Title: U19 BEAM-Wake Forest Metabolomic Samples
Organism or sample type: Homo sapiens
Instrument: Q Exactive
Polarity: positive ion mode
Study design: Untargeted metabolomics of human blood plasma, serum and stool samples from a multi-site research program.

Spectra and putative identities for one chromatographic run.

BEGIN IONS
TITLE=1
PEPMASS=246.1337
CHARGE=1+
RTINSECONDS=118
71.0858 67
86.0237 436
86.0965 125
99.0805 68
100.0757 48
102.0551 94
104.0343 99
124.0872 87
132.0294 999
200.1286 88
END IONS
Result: C11H20NO5+; most likely C11H19NO5 as [M+H]+. No structure assigned. Likely class: Carboxylic acids and derivatives.
Peak assignments: 71.0858 = C5H11+ | 86.0237 = C3H4NO2+ | 86.0965 = C5H12N+ | 99.0805 = C6H11O+ | 100.0757 = C5H10NO+ | 102.0551 = C4H8NO2+ | 104.0343 = C3H6NO3+ | 132.0294 = C4H6NO4+ | 200.1286 = C10H18NO3+ loss of CH2O2
Chance of each structure for C11H19NO5 [M+H]+: CCCCCC(=O)CC(NCC(=O)O)C(=O)O (in silico) 20% | not listed 80%

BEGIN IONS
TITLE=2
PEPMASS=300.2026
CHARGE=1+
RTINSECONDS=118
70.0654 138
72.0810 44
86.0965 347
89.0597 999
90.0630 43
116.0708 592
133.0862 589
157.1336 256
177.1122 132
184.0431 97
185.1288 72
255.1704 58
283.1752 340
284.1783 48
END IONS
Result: Ion formula C12H30NO7+; adduct and structure open. Likely class: Organooxygen compounds.
Peak assignments: 89.0597 = C4H9O2+ | 133.0862 = C6H13O3+ | 283.1752 = C12H27O7+ loss of NH3

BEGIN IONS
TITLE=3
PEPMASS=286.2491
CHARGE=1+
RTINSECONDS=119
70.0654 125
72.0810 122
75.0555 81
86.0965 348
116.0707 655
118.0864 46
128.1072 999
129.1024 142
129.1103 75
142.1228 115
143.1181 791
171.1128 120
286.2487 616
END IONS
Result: Formula only (level 4): C15H31N3O2, [M+H]+.
Peak assignments: 70.0654 = C4H8N+ | 72.0810 = C4H10N+ | 75.0555 = C2H7N2O+ | 86.0965 = C5H12N+ | 116.0707 = C5H10NO2+ | 118.0864 = C5H12NO2+ | 128.1072 = C7H14NO+ | 129.1024 = C6H13N2O+ | 142.1228 = C8H16NO+ | 143.1181 = C7H15N2O+ | 171.1128 = C8H15N2O2+ | 286.2487 = C15H32N3O2+ precursor

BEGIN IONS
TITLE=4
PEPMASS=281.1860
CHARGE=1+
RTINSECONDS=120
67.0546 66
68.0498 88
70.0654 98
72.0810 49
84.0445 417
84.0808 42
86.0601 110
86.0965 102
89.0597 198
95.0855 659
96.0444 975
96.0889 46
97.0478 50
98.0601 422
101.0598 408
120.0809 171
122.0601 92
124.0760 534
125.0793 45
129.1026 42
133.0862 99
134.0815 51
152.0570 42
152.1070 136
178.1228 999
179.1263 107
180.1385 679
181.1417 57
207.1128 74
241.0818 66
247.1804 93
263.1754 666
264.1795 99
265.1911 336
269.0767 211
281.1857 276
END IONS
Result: C15H25N2O3+; most likely C15H24N2O3 as [M+H]+. No structure assigned.
Peak assignments: 67.0546 = C5H7+ | 68.0498 = C4H6N+ | 70.0654 = C4H8N+ | 72.0810 = C4H10N+ | 84.0445 = C4H6NO+ | 84.0808 = C5H10N+ | 86.0601 = C4H8NO+ | 86.0965 = C5H12N+ | 95.0855 = C7H11+ | 96.0444 = C5H6NO+ | 98.0601 = C5H8NO+ | 101.0598 = C5H9O2+ | 120.0809 = C8H10N+ | 122.0601 = C7H8NO+ | 124.0760 = C7H10NO+ | 129.1026 = C6H13N2O+ | 134.0815 = C5H12NO3+ | 152.1070 = C9H14NO+ | 178.1228 = C11H16NO+ | 180.1385 = C11H18NO+ | 207.1128 = C11H15N2O2+ loss of C4H10O | 263.1754 = C15H23N2O2+ loss of H2O | 281.1857 = C15H25N2O3+ precursor

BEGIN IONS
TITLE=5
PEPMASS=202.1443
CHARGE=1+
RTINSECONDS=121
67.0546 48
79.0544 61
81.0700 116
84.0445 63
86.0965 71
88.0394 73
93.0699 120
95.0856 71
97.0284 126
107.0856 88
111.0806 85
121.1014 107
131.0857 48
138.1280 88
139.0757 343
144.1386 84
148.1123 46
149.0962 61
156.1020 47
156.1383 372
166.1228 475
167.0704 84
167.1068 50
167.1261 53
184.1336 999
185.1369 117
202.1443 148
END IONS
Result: C10H20NO3+; most likely C10H19NO3 as [M+H]+. No structure assigned.
Peak assignments: 67.0546 = C5H7+ | 79.0544 = C6H7+ | 81.0700 = C6H9+ | 84.0445 = C4H6NO+ | 86.0965 = C5H12N+ | 88.0394 = C3H6NO2+ | 93.0699 = C7H9+ | 95.0856 = C7H11+ | 97.0284 = C5H5O2+ | 107.0856 = C8H11+ loss of C2H9NO3 | 111.0806 = C7H11O+ loss of C3H9NO2 | 121.1014 = C9H13+ loss of CH7NO3 | 131.0857 = C10H11+ loss of H9NO3 | 138.1280 = C9H16N+ loss of CH2O2 + H2O | 139.0757 = C8H11O2+ loss of C2H9NO | 144.1386 = C8H18NO+ loss of C2H2O2 | 148.1123 = C10H14N+ loss of 3 H2O | 149.0962 = C10H13O+ loss of 2 H2O + NH3 | 156.1020 = C8H14NO2+ loss of C2H6O | 156.1383 = C9H18NO+ loss of CH2O2 | 166.1228 = C10H16NO+ loss of 2 H2O | 167.1068 = C10H15O2+ loss of H2O + NH3 | 184.1336 = C10H18NO2+ loss of H2O | 202.1443 = C10H20NO3+ precursor
Chance of each structure for C10H19NO3 [M+H]+: 10-amino-9-oxodecanoic acid, NCC(=O)CCCCCCCC(=O)O 10% | not listed 90%

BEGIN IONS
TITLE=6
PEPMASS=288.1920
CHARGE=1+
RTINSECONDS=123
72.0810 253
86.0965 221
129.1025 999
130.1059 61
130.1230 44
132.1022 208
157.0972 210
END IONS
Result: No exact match. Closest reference: ValylIsoleucine, CCC(C)C(NC(=O)C(N)C(C)C)C(=O)O ([M+H]+ 231.1703), shifted by +57.0215 (+C2H3NO). 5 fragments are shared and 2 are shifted. So [M+H]+ of C13H25N3O4. The link is tentative.
Peak assignments: 72.0810 = C4H10N+ | 86.0965 = C5H12N+ | 129.1025 = C6H13N2O+ | 132.1022 = C6H14NO2+

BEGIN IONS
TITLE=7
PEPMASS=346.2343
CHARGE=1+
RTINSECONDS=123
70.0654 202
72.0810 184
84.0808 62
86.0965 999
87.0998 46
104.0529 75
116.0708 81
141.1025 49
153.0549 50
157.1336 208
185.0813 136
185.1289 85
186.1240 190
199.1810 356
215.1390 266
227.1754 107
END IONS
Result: C16H32N3O5+; most likely C16H31N3O5 as [M+H]+. No structure assigned. Likely class: Polypeptides.
Peak assignments: 70.0654 = C4H8N+ | 72.0810 = C4H10N+ | 84.0808 = C5H10N+ | 86.0965 = C5H12N+ | 116.0708 = C5H10NO2+ | 141.1025 = C7H13N2O+ | 153.0549 = C8H9O3+ | 157.1336 = C8H17N2O+ | 185.0813 = C9H13O4+ | 185.1289 = C9H17N2O2+ | 186.1240 = C8H16N3O2+ | 199.1810 = C11H23N2O+ | 215.1390 = C10H19N2O3+ | 227.1754 = C12H23N2O2+

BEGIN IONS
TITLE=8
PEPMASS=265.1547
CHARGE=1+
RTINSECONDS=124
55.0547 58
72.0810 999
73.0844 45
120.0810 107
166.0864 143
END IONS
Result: Level 2: Valylphenylalanine | C14H20N2O3 | [M+H]+ | CC(C)C(N)C(=O)NC(Cc1ccccc1)C(=O)O.
Peak assignments: 55.0547 = C4H7+ | 72.0810 = C4H10N+ valine immonium | 120.0810 = C8H10N+ phenylalanine immonium | 166.0864 = C9H12NO2+ (*NC(Cc1ccccc1)C(=O)O)

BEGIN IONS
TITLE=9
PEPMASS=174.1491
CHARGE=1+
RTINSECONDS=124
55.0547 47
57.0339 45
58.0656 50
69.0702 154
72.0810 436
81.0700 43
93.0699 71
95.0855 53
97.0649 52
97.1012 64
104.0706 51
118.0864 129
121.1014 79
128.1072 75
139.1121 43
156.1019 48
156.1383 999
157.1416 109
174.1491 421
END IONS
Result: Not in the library, but it fragments like Allyl hexanoate (C=CCOC(=O)CCCCC) offset by +17.0265 = +H3N. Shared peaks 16, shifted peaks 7. That gives C9H20NO2+. The scaffold is a hypothesis.
Peak assignments: 55.0547 = C4H7+ | 57.0339 = C3H5O+ | 69.0702 = C5H9+ | 72.0810 = C4H10N+ | 81.0700 = C6H9+ loss of C3H11NO2 | 93.0699 = C7H9+ loss of C2H11NO2 | 95.0855 = C7H11+ loss of C2H9NO2 | 97.0649 = C6H9O+ loss of C3H11NO | 97.1012 = C7H13+ loss of C2H7NO2 | 104.0706 = C4H10NO2+ loss of C5H10 | 118.0864 = C5H12NO2+ loss of C4H8 | 121.1014 = C9H13+ loss of 2 H2O + NH3 | 128.1072 = C7H14NO+ loss of C2H6O | 139.1121 = C9H15O+ loss of H2O + NH3 | 156.1383 = C9H18NO+ loss of H2O | 174.1491 = C9H20NO2+ precursor

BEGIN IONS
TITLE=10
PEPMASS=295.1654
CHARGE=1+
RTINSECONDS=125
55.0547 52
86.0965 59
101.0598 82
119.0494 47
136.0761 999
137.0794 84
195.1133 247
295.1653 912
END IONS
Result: Ion formula C15H23N2O4+; adduct and structure open.
Peak assignments: 55.0547 = C4H7+ | 86.0965 = C5H12N+ | 101.0598 = C5H9O2+ | 119.0494 = C8H7O+ | 136.0761 = C8H10NO+ | 195.1133 = C10H15N2O2+ | 295.1653 = C15H23N2O4+ precursor

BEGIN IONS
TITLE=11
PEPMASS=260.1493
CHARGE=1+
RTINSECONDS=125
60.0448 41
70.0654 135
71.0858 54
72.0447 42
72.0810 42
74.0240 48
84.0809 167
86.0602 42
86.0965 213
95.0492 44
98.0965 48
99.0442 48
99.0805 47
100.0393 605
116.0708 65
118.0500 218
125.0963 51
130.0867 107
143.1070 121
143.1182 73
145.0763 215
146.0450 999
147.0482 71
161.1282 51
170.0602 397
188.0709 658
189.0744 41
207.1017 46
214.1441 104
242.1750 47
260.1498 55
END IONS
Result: C12H22NO5+; most likely C12H21NO5 as [M+H]+. No structure assigned.
Peak assignments: 60.0448 = C2H6NO+ | 70.0654 = C4H8N+ | 71.0858 = C5H11+ | 72.0447 = C3H6NO+ | 72.0810 = C4H10N+ | 74.0240 = C2H4NO2+ | 84.0809 = C5H10N+ | 86.0602 = C4H8NO+ | 86.0965 = C5H12N+ | 95.0492 = C6H7O+ | 98.0965 = C6H12N+ | 99.0442 = C5H7O2+ | 99.0805 = C6H11O+ | 100.0393 = C4H6NO2+ | 116.0708 = C5H10NO2+ | 118.0500 = C4H8NO3+ | 125.0963 = C8H13O+ | 130.0867 = C6H12NO2+ | 143.1070 = C8H15O2+ | 146.0450 = C5H8NO4+ | 207.1017 = C12H15O3+ loss of 2 H2O + NH3 | 214.1441 = C11H20NO3+ loss of CH2O2 | 260.1498 = C12H22NO5+ precursor

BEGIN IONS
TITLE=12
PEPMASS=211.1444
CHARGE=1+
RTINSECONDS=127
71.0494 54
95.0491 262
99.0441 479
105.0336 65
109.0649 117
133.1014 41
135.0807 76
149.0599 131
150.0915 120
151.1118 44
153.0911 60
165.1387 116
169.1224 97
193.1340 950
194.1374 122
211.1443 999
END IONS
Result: Ion formula C11H19N2O2+; adduct and structure open.
Peak assignments: 71.0494 = C4H7O+ | 95.0491 = C6H7O+ | 99.0441 = C5H7O2+ | 105.0336 = C7H5O+ | 109.0649 = C7H9O+ | 133.1014 = C10H13+ loss of CH6N2O2 | 135.0807 = C9H11O+ loss of C2H8N2O | 150.0915 = C9H12NO+ loss of C2H7NO | 151.1118 = C10H15O+ loss of CH4N2O | 153.0911 = C9H13O2+ loss of C2H6N2 | 165.1387 = C10H17N2+ loss of CH2O2 | 169.1224 = C10H17O2+ loss of CH2N2 | 193.1340 = C11H17N2O+ loss of H2O | 211.1443 = C11H19N2O2+ precursor

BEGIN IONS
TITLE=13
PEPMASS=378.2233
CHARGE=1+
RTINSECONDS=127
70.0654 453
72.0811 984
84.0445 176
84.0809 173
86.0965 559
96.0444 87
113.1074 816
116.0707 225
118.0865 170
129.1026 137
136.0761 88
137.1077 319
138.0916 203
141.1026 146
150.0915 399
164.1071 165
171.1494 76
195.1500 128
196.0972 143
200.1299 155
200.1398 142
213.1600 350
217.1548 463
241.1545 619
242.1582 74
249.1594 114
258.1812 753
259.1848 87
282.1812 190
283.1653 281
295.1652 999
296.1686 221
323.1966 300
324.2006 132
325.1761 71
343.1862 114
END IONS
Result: Tentative composition C16H32N3O7+. Another ion of the same compound would help confirm this.
Peak assignments: 70.0654 = C4H8N+ | 72.0811 = C4H10N+ | 84.0445 = C4H6NO+ | 84.0809 = C5H10N+ | 86.0965 = C5H12N+ | 96.0444 = C5H6NO+ | 113.1074 = C6H13N2+ | 116.0707 = C5H10NO2+ | 118.0865 = C5H12NO2+ | 129.1026 = C6H13N2O+ | 136.0761 = C8H10NO+ | 137.1077 = C8H13N2+ | 138.0916 = C8H12NO+ | 141.1026 = C7H13N2O+ | 150.0915 = C9H12NO+ | 164.1071 = C10H14NO+ | 171.1494 = C9H19N2O+ | 195.1500 = C11H19N2O+ | 196.0972 = C10H14NO3+ | 200.1398 = C9H18N3O2+ | 213.1600 = C11H21N2O2+ | 217.1548 = C10H21N2O3+ | 241.1545 = C12H21N2O3+ | 249.1594 = C14H21N2O2+ | 258.1812 = C12H24N3O3+ | 282.1812 = C14H24N3O3+ loss of C2H8O4 | 283.1653 = C14H23N2O4+ loss of C2H9NO3 | 295.1652 = C15H23N2O4+ loss of CH9NO3 | 325.1761 = C16H25N2O5+ loss of 2 H2O + NH3 | 343.1862 = C16H27N2O6+ loss of H2O + NH3

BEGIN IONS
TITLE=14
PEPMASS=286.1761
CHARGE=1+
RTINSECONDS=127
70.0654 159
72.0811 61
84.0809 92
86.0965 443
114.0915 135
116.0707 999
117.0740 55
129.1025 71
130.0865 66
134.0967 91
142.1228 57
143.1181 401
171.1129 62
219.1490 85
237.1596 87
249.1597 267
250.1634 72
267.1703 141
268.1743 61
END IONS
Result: C13H24N3O4+; most likely C13H23N3O4 as [M+H]+. No structure assigned.
Peak assignments: 70.0654 = C4H8N+ | 72.0811 = C4H10N+ | 84.0809 = C5H10N+ | 86.0965 = C5H12N+ | 114.0915 = C6H12NO+ | 116.0707 = C5H10NO2+ | 129.1025 = C6H13N2O+ | 130.0865 = C6H12NO2+ | 134.0967 = C9H12N+ | 142.1228 = C8H16NO+ | 143.1181 = C7H15N2O+ | 171.1129 = C8H15N2O2+
Chance of each structure for C13H23N3O4 [M+H]+: Gly-Ile-Pro, CCC(C)C(NC(=O)CN)C(=O)N1CCCC1C(=O)O 24% | not listed 76%

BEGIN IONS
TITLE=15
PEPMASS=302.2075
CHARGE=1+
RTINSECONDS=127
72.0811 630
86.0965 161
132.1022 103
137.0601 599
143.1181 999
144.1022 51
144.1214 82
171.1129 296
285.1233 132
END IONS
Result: C14H28N3O4+; most likely C14H27N3O4 as [M+H]+. No structure assigned.
Peak assignments: 72.0811 = C4H10N+ | 86.0965 = C5H12N+ | 132.1022 = C6H14NO2+ | 137.0601 = C8H9O2+ | 143.1181 = C7H15N2O+ | 144.1022 = C7H14NO2+ | 171.1129 = C8H15N2O2+
Chance of each structure for C14H27N3O4 [M+H]+: Ala-Val-Leu, CC(C)CC(NC(=O)C(NC(=O)C(C)N)C(C)C)C(=O)O 19% | Ala-Val-Ile, CCC(C)C(NC(=O)C(NC(=O)C(C)N)C(C)C)C(=O)O 9% | not listed 72%

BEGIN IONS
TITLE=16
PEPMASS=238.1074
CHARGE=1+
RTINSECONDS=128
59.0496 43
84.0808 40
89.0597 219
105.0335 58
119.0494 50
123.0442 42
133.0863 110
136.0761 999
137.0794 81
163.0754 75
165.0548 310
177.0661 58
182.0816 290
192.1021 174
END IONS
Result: Level 3: C12H15NO4 | [M+H]+ | CCC(=O)NC(Cc1ccc(O)cc1)C(=O)O or isomer.
Peak assignments: 89.0597 = C4H9O2+ | 119.0494 = C8H7O+ | 123.0442 = C7H7O2+ | 133.0863 = C6H13O3+ | 136.0761 = C8H10NO+ | 165.0548 = C9H9O3+ loss of C3H7NO | 182.0816 = C9H12NO3+ loss of C3H4O | 192.1021 = C11H14NO2+ loss of CH2O2

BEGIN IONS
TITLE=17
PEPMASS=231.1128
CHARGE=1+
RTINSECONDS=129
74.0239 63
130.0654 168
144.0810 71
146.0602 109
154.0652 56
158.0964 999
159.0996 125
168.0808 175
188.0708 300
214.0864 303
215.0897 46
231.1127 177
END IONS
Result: [M+H]+, C13H14N2O2, CC1NC(C(=O)O)Cc2c1[nH]c1ccccc21, Tetrahydroharman-3-carboxylic acid [level 2].
Peak assignments: 74.0239 = C2H4NO2+ | 130.0654 = C9H8N+ indolylmethyl (quinolinium) | 144.0810 = C10H10N+ loss of C3H5NO2 | 146.0602 = C9H8NO+ loss of C4H7NO | 154.0652 = C11H8N+ loss of C2H7NO2 | 158.0964 = C11H12N+ loss of C2H3NO2 | 168.0808 = C12H10N+ loss of CH5NO2 | 188.0708 = C11H10NO2+ loss of C2H5N | 214.0864 = C13H12NO2+ loss of NH3 | 231.1127 = C13H15N2O2+ precursor

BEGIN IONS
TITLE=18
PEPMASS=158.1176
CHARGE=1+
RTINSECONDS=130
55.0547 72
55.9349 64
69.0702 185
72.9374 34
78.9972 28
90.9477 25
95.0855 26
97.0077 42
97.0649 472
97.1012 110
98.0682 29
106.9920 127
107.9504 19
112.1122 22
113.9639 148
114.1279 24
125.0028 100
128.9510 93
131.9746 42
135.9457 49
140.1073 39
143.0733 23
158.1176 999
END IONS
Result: Ion formula C8H16NO2+; adduct and structure open.
Peak assignments: 55.0547 = C4H7+ | 69.0702 = C5H9+ loss of C3H7NO2 | 95.0855 = C7H11+ loss of CH5NO2 | 97.0649 = C6H9O+ loss of C2H7NO | 97.1012 = C7H13+ loss of CH3NO2 | 112.1122 = C7H14N+ loss of CH2O2 | 114.1279 = C7H16N+ loss of CO2 | 140.1073 = C8H14NO+ loss of H2O | 158.1176 = C8H16NO2+ precursor
